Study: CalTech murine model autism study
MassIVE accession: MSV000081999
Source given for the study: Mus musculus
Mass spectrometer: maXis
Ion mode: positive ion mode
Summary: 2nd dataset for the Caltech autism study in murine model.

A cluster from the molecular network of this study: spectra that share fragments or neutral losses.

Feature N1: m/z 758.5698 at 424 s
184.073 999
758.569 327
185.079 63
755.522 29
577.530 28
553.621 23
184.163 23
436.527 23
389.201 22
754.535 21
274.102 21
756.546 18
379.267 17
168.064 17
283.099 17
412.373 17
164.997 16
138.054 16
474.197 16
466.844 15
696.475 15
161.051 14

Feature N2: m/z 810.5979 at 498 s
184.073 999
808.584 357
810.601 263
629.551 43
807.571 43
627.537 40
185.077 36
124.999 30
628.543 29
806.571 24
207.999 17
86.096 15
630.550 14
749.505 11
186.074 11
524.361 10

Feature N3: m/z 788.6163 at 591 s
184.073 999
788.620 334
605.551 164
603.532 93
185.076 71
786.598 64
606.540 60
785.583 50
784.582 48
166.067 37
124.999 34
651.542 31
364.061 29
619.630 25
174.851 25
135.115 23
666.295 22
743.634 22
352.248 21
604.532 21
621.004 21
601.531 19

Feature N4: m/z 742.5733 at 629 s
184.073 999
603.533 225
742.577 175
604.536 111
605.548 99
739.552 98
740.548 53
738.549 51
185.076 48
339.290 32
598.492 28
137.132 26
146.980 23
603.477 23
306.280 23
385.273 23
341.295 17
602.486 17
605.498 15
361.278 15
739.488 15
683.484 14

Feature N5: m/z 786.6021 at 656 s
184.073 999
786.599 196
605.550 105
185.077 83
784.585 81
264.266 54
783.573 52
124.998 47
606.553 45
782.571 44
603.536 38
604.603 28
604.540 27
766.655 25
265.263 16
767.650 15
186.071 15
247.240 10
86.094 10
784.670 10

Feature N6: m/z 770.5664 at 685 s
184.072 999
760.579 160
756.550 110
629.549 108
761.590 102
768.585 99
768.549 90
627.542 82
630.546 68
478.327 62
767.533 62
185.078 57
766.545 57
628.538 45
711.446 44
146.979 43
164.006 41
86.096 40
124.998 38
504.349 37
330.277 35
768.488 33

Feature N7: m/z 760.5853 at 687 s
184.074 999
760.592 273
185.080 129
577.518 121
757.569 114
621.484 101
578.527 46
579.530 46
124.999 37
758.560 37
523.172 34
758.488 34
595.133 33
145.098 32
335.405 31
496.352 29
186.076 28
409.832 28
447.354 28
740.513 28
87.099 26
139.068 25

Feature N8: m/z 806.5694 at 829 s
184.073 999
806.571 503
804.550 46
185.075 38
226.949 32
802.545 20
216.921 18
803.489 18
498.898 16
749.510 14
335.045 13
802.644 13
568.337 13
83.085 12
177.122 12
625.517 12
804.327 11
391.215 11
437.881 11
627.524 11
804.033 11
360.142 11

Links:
N2 - N5: 23.996 (+C2)
N2 - N8: 4.029 (+H4)
N2 - N7: 50.013 (+C4H2)
N2 - N1: 52.028 (+C4H4)
N2 - N6: 40.031 (+C3H4)
N5 - N4: 44.029 (+C2H4O)
N3 - N5: 2.014 (+H2)

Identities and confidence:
N2: PC 38:4, C46H84NO8P, [M+H]+; phosphatidylcholine by its class-specific fragments.
N5: Fragments are those of a phosphatidylcholine. Mass fits PC 36:2, C44H84NO8P, as [M+H]+.
N8: Lipid: PC 38:6 (C46H80NO8P, [M+H]+).
N7: [M+H]+ of PC 34:1, C42H82NO8P (rule-based lipid annotation).
N1: Fragments are those of a phosphatidylcholine. Mass fits PC 34:2, C42H80NO8P, as [M+H]+.
N6: The ion is C43H81NO8P+. Likely class: Glycerophospholipids.
N4: Likely formula C42H80NO7P ([M+H]+, ion C42H81NO7P+). Likely class: Glycerophospholipids. (p = 0.91)
N3: Lipid: PC 36:1 (C44H86NO8P, [M+H]+).
